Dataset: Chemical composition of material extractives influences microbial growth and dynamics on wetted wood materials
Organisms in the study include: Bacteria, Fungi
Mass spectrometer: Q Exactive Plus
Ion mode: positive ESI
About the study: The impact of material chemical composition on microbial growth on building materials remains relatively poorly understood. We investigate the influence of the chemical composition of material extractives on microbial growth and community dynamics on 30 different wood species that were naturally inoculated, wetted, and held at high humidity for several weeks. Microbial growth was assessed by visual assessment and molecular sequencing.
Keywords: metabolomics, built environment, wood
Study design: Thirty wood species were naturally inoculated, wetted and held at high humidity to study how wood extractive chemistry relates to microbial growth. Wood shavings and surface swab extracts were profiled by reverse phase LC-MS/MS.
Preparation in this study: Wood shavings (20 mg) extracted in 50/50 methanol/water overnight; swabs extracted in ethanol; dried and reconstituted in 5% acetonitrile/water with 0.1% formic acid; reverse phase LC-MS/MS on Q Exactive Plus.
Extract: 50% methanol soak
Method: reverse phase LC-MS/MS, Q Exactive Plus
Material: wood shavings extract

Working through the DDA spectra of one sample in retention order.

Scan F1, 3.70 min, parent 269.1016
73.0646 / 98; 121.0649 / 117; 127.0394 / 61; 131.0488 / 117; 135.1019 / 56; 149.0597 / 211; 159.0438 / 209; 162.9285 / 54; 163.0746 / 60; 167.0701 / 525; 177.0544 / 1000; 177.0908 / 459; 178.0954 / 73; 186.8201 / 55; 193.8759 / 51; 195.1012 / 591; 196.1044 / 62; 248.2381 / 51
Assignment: Likely formula C13H16O6 ([M+H]+, ion C13H17O6+).
Possible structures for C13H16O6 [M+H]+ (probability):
- 11% genipin 10-acetate, COC(=O)C1=COC(O)C2C(COC(C)=O)=CCC12
- 9% COC(=O)C1=COC(OC(C)=O)C2C(C=O)CCC12
- 80% not listed
Peaks:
- m/z 195.1012 C11H15O3+
- m/z 177.0908 C11H13O2+
- m/z 177.0544 C10H9O3+
- m/z 167.0701 C9H11O3+
- m/z 163.0746 C10H11O2+
- m/z 159.0438 C10H7O2+
- m/z 149.0597 C9H9O2+
- m/z 131.0488 C9H7O+
- m/z 127.0394 C6H7O3+
- m/z 121.0649 C8H9O+
- m/z 73.0646 C4H9O+

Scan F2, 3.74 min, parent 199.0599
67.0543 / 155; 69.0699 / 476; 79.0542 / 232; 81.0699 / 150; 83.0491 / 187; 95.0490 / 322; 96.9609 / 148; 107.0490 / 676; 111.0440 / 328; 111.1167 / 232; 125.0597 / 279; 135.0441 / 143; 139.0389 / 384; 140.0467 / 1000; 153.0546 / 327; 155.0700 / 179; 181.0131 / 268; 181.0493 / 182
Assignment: Ion formula C9H11O5+; adduct and structure open.
Peaks:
- m/z 181.0493 C9H9O4+
- m/z 155.0700 C8H11O3+
- m/z 153.0546 C8H9O3+
- m/z 140.0467 C7H8O3+•
- m/z 139.0389 C7H7O3+
- m/z 135.0441 C8H7O2+
- m/z 125.0597 C7H9O2+
- m/z 111.0440 C6H7O2+
- m/z 107.0490 C7H7O+
- m/z 95.0490 C6H7O+
- m/z 83.0491 C5H7O+
- m/z 81.0699 C6H9+
- m/z 79.0542 C6H7+
- m/z 69.0699 C5H9+
- m/z 67.0543 C5H7+

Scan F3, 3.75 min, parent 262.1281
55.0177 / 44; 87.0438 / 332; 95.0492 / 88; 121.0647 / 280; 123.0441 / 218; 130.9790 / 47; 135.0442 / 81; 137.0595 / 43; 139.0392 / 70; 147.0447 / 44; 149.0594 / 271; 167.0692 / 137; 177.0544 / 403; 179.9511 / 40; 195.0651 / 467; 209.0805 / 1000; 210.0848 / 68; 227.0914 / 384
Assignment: Likely formula C11H16O6 ([M+NH4]+, ion C11H20NO6+). Class: Prenol lipids.
Possible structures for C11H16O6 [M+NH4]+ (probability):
- 10% COC(=O)C1=COC(O)C2C1C(O)CC2(C)O
- 5% COC(=O)C1=COC(O)C2OC(CCO)CC12
- 85% not listed
Peaks:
- m/z 227.0914 C11H15O5+
- m/z 209.0805 C11H13O4+
- m/z 195.0651 C10H11O4+
- m/z 177.0544 C10H9O3+
- m/z 167.0692 C9H11O3+
- m/z 149.0594 C9H9O2+
- m/z 147.0447 C9H7O2+
- m/z 139.0392 C7H7O3+
- m/z 137.0595 C8H9O2+
- m/z 135.0442 C8H7O2+
- m/z 123.0441 C7H7O2+
- m/z 121.0647 C8H9O+
- m/z 95.0492 C6H7O+
- m/z 87.0438 C4H7O2+
- m/z 55.0177 C3H3O+

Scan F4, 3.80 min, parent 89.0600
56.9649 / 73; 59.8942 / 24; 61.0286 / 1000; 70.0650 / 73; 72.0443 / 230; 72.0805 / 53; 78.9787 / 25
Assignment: Ion formula C4H9O2+; adduct and structure open. May be an in-source fragment.
Peaks:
- m/z 61.0286 C2H5O2+

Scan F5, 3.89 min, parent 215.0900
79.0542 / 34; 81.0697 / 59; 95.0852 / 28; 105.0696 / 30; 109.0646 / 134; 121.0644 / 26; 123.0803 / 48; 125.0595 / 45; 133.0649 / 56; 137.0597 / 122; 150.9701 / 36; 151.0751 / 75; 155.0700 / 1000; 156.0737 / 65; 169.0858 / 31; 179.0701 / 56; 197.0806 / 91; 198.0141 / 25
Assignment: Likely formula C10H14O5 ([M+H]+, ion C10H15O5+).
Peaks:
- m/z 197.0806 C10H13O4+
- m/z 179.0701 C10H11O3+
- m/z 155.0700 C8H11O3+
- m/z 151.0751 C9H11O2+
- m/z 137.0597 C8H9O2+
- m/z 133.0649 C9H9O+
- m/z 125.0595 C7H9O2+
- m/z 123.0803 C8H11O+
- m/z 109.0646 C7H9O+
- m/z 81.0697 C6H9+

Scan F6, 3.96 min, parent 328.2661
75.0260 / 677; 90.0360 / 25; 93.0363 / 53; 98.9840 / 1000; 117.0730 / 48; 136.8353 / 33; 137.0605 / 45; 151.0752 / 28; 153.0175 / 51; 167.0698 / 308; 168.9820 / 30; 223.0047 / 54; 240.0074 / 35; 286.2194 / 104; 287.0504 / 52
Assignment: No confident match or formula.

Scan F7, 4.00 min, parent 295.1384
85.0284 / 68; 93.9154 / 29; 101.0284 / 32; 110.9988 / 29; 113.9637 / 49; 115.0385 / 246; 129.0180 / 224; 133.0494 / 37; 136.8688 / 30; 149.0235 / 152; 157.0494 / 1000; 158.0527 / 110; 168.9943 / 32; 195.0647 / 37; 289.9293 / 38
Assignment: Likely formula C12H22O8 ([M+H]+, ion C12H23O8+).
Peaks:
- m/z 157.0494 C7H9O4+
- m/z 149.0235 C8H5O3+
- m/z 129.0180 C5H5O4+
- m/z 115.0385 C5H7O3+
- m/z 85.0284 C4H5O2+

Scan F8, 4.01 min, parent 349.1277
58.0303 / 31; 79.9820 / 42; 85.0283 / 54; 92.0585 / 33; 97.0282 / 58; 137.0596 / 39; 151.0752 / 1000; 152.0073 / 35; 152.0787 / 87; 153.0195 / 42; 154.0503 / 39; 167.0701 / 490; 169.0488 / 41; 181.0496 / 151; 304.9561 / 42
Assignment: Likely formula C18H20O7 ([M+H]+, ion C18H21O7+).
Peaks:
- m/z 181.0496 C9H9O4+
- m/z 169.0488 C8H9O4+
- m/z 167.0701 C9H11O3+
- m/z 151.0752 C9H11O2+
- m/z 97.0282 C5H5O2+
- m/z 85.0283 C4H5O2+

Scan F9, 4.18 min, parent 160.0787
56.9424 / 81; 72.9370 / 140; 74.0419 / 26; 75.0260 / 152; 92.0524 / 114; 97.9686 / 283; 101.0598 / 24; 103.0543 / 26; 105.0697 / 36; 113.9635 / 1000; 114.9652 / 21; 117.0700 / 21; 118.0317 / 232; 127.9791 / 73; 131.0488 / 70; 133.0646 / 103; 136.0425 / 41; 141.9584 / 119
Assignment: Not annotated.

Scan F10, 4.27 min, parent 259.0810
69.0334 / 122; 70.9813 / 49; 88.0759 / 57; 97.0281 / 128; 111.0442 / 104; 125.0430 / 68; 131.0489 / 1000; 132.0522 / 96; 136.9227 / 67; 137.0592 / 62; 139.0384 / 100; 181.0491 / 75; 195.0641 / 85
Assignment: Ion formula C11H15O7+; adduct and structure open.
Peaks:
- m/z 195.0641 C10H11O4+
- m/z 181.0491 C9H9O4+
- m/z 139.0384 C7H7O3+
- m/z 137.0592 C8H9O2+
- m/z 131.0489 C9H7O+
- m/z 111.0442 C6H7O2+
- m/z 97.0281 C5H5O2+
- m/z 69.0334 C4H5O+

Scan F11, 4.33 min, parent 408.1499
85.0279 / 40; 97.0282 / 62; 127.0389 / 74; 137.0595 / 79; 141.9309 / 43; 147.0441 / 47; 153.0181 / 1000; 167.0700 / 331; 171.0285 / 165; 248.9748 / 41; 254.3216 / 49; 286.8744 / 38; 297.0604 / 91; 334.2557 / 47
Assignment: Likely formula C16H22O11 ([M+NH4]+, ion C16H26NO11+). Class: Benzene and substituted derivatives.
Possible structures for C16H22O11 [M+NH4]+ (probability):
- 49% CC(O)COC1OC(COC(=O)c2cc(O)c(O)c(O)c2)C(O)C(O)C1O
- 7% CC(CO)OC1OC(COC(=O)c2cc(O)c(O)c(O)c2)C(O)C(O)C1O (in silico)
- 44% not listed
Peaks:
- m/z 297.0604 C13H13O8+
- m/z 171.0285 C7H7O5+
- m/z 167.0700 C9H11O3+
- m/z 153.0181 C7H5O4+
- m/z 147.0441 C9H7O2+
- m/z 137.0595 C8H9O2+
- m/z 127.0389 C6H7O3+
- m/z 97.0282 C5H5O2+
- m/z 85.0279 C4H5O2+

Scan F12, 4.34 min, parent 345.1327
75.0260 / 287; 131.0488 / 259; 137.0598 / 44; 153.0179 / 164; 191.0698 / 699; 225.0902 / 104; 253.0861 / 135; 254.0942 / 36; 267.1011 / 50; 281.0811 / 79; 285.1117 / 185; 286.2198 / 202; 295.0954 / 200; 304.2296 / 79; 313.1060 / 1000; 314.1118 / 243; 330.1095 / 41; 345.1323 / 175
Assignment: Best ion formula, uncertain: C19H21O6+.
Peaks:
- m/z 345.1323 C19H21O6+ precursor
- m/z 313.1060 C18H17O5+
- m/z 295.0954 C18H15O4+
- m/z 285.1117 C17H17O4+
- m/z 281.0811 C17H13O4+
- m/z 267.1011 C17H15O3+
- m/z 253.0861 C16H13O3+
- m/z 225.0902 C15H13O2+
- m/z 191.0698 C11H11O3+
- m/z 153.0179 C7H5O4+
- m/z 137.0598 C8H9O2+
- m/z 131.0488 C9H7O+

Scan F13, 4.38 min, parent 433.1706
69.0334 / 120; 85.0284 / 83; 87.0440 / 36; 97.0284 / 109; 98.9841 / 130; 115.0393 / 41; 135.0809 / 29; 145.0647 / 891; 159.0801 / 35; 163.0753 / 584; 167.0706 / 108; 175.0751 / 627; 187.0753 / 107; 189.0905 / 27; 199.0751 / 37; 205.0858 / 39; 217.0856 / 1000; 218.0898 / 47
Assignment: Ion formula C19H29O11+; adduct and structure open.
Peaks:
- m/z 217.0856 C13H13O3+
- m/z 187.0753 C12H11O2+
- m/z 175.0751 C11H11O2+
- m/z 167.0706 C9H11O3+
- m/z 163.0753 C10H11O2+
- m/z 145.0647 C10H9O+
- m/z 115.0393 C5H7O3+
- m/z 97.0284 C5H5O2+
- m/z 85.0284 C4H5O2+
- m/z 69.0334 C4H5O+

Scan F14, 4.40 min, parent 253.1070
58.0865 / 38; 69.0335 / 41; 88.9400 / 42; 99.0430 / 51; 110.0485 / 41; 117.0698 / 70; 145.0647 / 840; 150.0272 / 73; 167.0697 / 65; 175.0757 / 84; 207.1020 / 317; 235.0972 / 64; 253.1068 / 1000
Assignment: Ion formula C13H17O5+; adduct and structure open.
Peaks:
- m/z 253.1068 C13H17O5+ precursor
- m/z 207.1020 C12H15O3+
- m/z 175.0757 C11H11O2+
- m/z 167.0697 C9H11O3+
- m/z 145.0647 C10H9O+
- m/z 117.0698 C9H9+
- m/z 99.0430 C5H7O2+
- m/z 69.0335 C4H5O+

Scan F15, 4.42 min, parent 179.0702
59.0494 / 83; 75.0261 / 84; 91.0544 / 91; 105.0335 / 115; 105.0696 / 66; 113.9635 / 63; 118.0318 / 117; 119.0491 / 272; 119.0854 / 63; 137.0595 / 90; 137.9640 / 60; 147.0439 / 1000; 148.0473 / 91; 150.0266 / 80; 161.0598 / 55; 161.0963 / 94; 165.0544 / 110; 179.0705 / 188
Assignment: Ion formula C10H11O3+; adduct and structure open.
Peaks:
- m/z 179.0705 C10H11O3+ precursor
- m/z 165.0544 C9H9O3+
- m/z 161.0598 C10H9O2+
- m/z 147.0439 C9H7O2+
- m/z 137.0595 C8H9O2+
- m/z 119.0491 C8H7O+
- m/z 105.0696 C8H9+
- m/z 105.0335 C7H5O+
- m/z 91.0544 C7H7+
- m/z 59.0494 C3H7O+

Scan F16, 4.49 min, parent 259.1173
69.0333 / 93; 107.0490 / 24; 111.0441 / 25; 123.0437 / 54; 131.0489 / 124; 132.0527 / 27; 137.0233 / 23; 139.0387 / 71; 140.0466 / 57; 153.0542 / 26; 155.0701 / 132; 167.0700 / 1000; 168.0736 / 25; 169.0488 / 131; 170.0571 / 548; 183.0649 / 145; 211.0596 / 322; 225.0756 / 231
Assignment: Likely formula C12H18O6 ([M+H]+, ion C12H19O6+). Class: Benzene and substituted derivatives.
Possible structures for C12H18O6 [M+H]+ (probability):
- 30% 3-[4-(hydroxymethyl)-2,6-dimethoxyphenoxy]propane-1,2-diol, COc1cc(CO)cc(OC)c1OCC(O)CO
- 6% COc1cc(CO)cc(OC)c1OC(CO)CO (in silico)
- 64% not listed
Peaks:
- m/z 225.0756 C11H13O5+
- m/z 211.0596 C10H11O5+
- m/z 183.0649 C9H11O4+
- m/z 170.0571 C8H10O4+•
- m/z 169.0488 C8H9O4+
- m/z 167.0700 C9H11O3+
- m/z 155.0701 C8H11O3+
- m/z 139.0387 C7H7O3+
- m/z 131.0489 C9H7O+
- m/z 123.0437 C7H7O2+
- m/z 69.0333 C4H5O+

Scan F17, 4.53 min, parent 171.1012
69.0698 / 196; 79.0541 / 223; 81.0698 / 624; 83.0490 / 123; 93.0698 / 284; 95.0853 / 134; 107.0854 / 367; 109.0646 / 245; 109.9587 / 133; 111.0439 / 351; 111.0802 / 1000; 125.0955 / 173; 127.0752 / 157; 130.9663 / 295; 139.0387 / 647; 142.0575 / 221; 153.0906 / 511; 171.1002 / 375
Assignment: Likely formula C9H14O3 ([M+H]+, ion C9H15O3+).
Peaks:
- m/z 171.1002 C9H15O3+ precursor
- m/z 153.0906 C9H13O2+
- m/z 127.0752 C7H11O2+
- m/z 125.0955 C8H13O+
- m/z 111.0802 C7H11O+
- m/z 111.0439 C6H7O2+
- m/z 109.0646 C7H9O+
- m/z 107.0854 C8H11+
- m/z 95.0853 C7H11+
- m/z 93.0698 C7H9+
- m/z 83.0490 C5H7O+
- m/z 81.0698 C6H9+
- m/z 79.0541 C6H7+
- m/z 69.0698 C5H9+

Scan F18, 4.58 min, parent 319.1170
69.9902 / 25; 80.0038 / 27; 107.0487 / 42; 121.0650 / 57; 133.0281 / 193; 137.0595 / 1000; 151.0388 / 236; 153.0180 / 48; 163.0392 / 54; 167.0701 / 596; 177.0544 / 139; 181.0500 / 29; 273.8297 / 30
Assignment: Likely formula C17H18O6 ([M+H]+, ion C17H19O6+). Class: Stilbenes.
Peaks:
- m/z 177.0544 C10H9O3+
- m/z 167.0701 C9H11O3+
- m/z 163.0392 C9H7O3+
- m/z 153.0180 C7H5O4+
- m/z 151.0388 C8H7O3+
- m/z 137.0595 C8H9O2+
- m/z 133.0281 C8H5O2+
- m/z 121.0650 C8H9O+
- m/z 107.0487 C7H7O+

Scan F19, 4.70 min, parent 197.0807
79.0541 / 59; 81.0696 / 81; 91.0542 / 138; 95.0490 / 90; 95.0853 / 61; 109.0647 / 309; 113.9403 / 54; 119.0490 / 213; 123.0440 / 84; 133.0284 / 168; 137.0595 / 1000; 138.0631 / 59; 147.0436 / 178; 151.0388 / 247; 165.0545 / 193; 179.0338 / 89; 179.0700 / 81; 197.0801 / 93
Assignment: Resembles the [M+H]+ spectrum of 1-(2,4-dihydroxy-5-methylphenyl)-2-(4-methylphenoxy)ethanone (Cc1ccc(OCC(=O)c2cc(C)c(O)cc2O)cc1, m/z 273.1121); the precursor differs by -C6H4. Formula C10H12O4, [M+H]+. The link is tentative.
Peaks:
- m/z 197.0801 C10H13O4+ precursor
- m/z 179.0700 C10H11O3+
- m/z 165.0545 C9H9O3+
- m/z 151.0388 C8H7O3+
- m/z 147.0436 C9H7O2+
- m/z 137.0595 C8H9O2+
- m/z 123.0440 C7H7O2+
- m/z 119.0490 C8H7O+
- m/z 109.0647 C7H9O+
- m/z 95.0490 C6H7O+
- m/z 91.0542 C7H7+
- m/z 81.0696 C6H9+
- m/z 79.0541 C6H7+

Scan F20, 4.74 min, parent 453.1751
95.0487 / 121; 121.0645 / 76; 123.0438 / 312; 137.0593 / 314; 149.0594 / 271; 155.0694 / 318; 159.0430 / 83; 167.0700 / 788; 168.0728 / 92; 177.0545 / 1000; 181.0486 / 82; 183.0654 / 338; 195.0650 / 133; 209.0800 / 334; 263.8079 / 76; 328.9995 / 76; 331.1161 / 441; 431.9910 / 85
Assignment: Ion formula C22H29O10+; adduct and structure open.
Peaks:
- m/z 331.1161 C18H19O6+
- m/z 209.0800 C11H13O4+
- m/z 195.0650 C10H11O4+
- m/z 183.0654 C9H11O4+
- m/z 181.0486 C9H9O4+
- m/z 177.0545 C10H9O3+
- m/z 167.0700 C9H11O3+
- m/z 159.0430 C10H7O2+
- m/z 155.0694 C8H11O3+
- m/z 149.0594 C9H9O2+
- m/z 137.0593 C8H9O2+
- m/z 123.0438 C7H7O2+
- m/z 121.0645 C8H9O+
- m/z 95.0487 C6H7O+

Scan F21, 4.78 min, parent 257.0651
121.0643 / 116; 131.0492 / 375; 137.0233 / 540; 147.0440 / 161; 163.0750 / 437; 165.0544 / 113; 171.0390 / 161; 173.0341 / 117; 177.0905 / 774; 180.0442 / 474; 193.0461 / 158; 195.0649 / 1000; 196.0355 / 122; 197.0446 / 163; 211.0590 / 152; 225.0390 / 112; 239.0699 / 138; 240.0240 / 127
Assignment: Best ion formula, uncertain: C11H13O7+.
Peaks:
- m/z 225.0390 C10H9O6+
- m/z 211.0590 C10H11O5+
- m/z 197.0446 C9H9O5+
- m/z 196.0355 C9H8O5+•
- m/z 195.0649 C10H11O4+
- m/z 165.0544 C9H9O3+
- m/z 147.0440 C9H7O2+
- m/z 137.0233 C7H5O3+
- m/z 131.0492 C9H7O+
- m/z 121.0643 C8H9O+

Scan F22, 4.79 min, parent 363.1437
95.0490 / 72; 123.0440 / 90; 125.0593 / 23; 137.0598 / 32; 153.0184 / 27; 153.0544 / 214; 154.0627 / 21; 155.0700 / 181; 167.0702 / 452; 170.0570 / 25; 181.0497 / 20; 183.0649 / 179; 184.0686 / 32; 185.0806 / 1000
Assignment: Ion formula C19H23O7+; adduct and structure open.
Peaks:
- m/z 185.0806 C9H13O4+
- m/z 183.0649 C9H11O4+
- m/z 167.0702 C9H11O3+
- m/z 155.0700 C8H11O3+
- m/z 153.0544 C8H9O3+
- m/z 123.0440 C7H7O2+
- m/z 95.0490 C6H7O+

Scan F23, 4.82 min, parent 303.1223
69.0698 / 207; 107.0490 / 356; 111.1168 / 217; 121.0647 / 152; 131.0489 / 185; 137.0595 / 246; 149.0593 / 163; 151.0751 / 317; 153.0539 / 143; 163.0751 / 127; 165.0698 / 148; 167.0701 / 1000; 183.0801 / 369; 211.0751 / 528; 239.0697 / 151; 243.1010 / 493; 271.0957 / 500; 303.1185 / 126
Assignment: Ion formula C17H19O5+; adduct and structure open.
Peaks:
- m/z 271.0957 C16H15O4+
- m/z 243.1010 C15H15O3+
- m/z 239.0697 C15H11O3+
- m/z 211.0751 C14H11O2+
- m/z 183.0801 C13H11O+
- m/z 167.0701 C9H11O3+
- m/z 165.0698 C13H9+
- m/z 163.0751 C10H11O2+
- m/z 153.0539 C8H9O3+
- m/z 151.0751 C9H11O2+
- m/z 149.0593 C9H9O2+
- m/z 137.0595 C8H9O2+
- m/z 131.0489 C9H7O+
- m/z 121.0647 C8H9O+
- m/z 107.0490 C7H7O+
- m/z 69.0698 C5H9+

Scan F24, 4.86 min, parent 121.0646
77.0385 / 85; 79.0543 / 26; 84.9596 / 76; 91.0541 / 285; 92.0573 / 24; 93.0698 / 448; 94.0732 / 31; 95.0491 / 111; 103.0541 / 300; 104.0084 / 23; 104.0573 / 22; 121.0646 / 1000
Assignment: Ion formula C8H9O+; adduct and structure open.
Peaks:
- m/z 121.0646 C8H9O+ precursor
- m/z 103.0541 C8H7+
- m/z 95.0491 C6H7O+
- m/z 93.0698 C7H9+
- m/z 91.0541 C7H7+
- m/z 79.0543 C6H7+
- m/z 77.0385 C6H5+

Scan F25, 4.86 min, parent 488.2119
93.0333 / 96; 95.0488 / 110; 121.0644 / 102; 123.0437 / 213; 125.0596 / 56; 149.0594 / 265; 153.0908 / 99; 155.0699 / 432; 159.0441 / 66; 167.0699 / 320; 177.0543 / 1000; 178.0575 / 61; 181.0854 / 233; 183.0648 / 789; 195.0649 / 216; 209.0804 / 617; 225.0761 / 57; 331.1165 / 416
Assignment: Likely formula C22H30O11 ([M+NH4]+, ion C22H34NO11+).
Possible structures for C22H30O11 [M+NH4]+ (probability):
- 16% COc1cc(C(O)C(CO)Oc2c(OC)cc(C(O)C(O)CO)cc2OC)cc(OC)c1O (in silico)
- 84% not listed
Peaks:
- m/z 225.0761 C11H13O5+
- m/z 209.0804 C11H13O4+
- m/z 195.0649 C10H11O4+
- m/z 183.0648 C9H11O4+
- m/z 181.0854 C10H13O3+
- m/z 177.0543 C10H9O3+
- m/z 167.0699 C9H11O3+
- m/z 159.0441 C10H7O2+
- m/z 155.0699 C8H11O3+
- m/z 153.0908 C9H13O2+
- m/z 149.0594 C9H9O2+
- m/z 125.0596 C7H9O2+
- m/z 123.0437 C7H7O2+
- m/z 121.0644 C8H9O+
- m/z 95.0488 C6H7O+
- m/z 93.0333 C6H5O+

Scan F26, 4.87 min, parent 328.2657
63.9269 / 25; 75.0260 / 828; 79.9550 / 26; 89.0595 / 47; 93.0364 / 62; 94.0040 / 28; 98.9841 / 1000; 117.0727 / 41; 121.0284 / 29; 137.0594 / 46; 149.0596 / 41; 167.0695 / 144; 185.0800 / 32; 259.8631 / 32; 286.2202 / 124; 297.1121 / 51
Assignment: No annotation.

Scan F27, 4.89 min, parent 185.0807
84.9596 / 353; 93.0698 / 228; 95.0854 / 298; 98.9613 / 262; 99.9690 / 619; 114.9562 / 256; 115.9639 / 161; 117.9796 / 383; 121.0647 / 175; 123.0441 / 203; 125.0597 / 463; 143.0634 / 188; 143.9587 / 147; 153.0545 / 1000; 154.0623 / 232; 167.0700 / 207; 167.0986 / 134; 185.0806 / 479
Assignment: Likely formula C9H12O4 ([M+H]+, ion C9H13O4+).
Peaks:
- m/z 185.0806 C9H13O4+ precursor
- m/z 167.0700 C9H11O3+
- m/z 154.0623 C8H10O3+•
- m/z 153.0545 C8H9O3+
- m/z 125.0597 C7H9O2+
- m/z 123.0441 C7H7O2+
- m/z 121.0647 C8H9O+
- m/z 95.0854 C7H11+
- m/z 93.0698 C7H9+

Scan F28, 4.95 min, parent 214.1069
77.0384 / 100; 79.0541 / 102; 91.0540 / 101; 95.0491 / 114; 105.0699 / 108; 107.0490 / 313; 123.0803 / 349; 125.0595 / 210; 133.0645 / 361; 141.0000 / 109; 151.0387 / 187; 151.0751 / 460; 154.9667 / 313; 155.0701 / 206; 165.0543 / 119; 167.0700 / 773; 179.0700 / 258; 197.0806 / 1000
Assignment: Ion formula C10H16NO4+; adduct and structure open.
Peaks:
- m/z 197.0806 C10H13O4+
- m/z 179.0700 C10H11O3+
- m/z 167.0700 C9H11O3+
- m/z 165.0543 C9H9O3+
- m/z 155.0701 C8H11O3+
- m/z 151.0751 C9H11O2+
- m/z 151.0387 C8H7O3+
- m/z 133.0645 C9H9O+
- m/z 125.0595 C7H9O2+
- m/z 123.0803 C8H11O+
- m/z 107.0490 C7H7O+
- m/z 105.0699 C8H9+
- m/z 95.0491 C6H7O+
- m/z 91.0540 C7H7+
- m/z 79.0541 C6H7+
- m/z 77.0384 C6H5+

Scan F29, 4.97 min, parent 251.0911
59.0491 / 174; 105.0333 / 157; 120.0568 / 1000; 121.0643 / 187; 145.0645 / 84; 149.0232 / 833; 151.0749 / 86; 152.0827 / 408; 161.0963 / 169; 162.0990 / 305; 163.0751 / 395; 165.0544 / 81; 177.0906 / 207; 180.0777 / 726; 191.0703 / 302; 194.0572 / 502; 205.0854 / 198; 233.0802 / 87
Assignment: Likely formula C13H14O5 ([M+H]+, ion C13H15O5+).
Peaks:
- m/z 233.0802 C13H13O4+
- m/z 205.0854 C12H13O3+
- m/z 194.0572 C10H10O4+•
- m/z 191.0703 C11H11O3+
- m/z 180.0777 C10H12O3+•
- m/z 177.0906 C11H13O2+
- m/z 165.0544 C9H9O3+
- m/z 163.0751 C10H11O2+
- m/z 161.0963 C11H13O+
- m/z 152.0827 C9H12O2+•
- m/z 151.0749 C9H11O2+
- m/z 149.0232 C8H5O3+
- m/z 145.0645 C10H9O+
- m/z 121.0643 C8H9O+
- m/z 120.0568 C8H8O+•
- m/z 105.0333 C7H5O+
- m/z 59.0491 C3H7O+
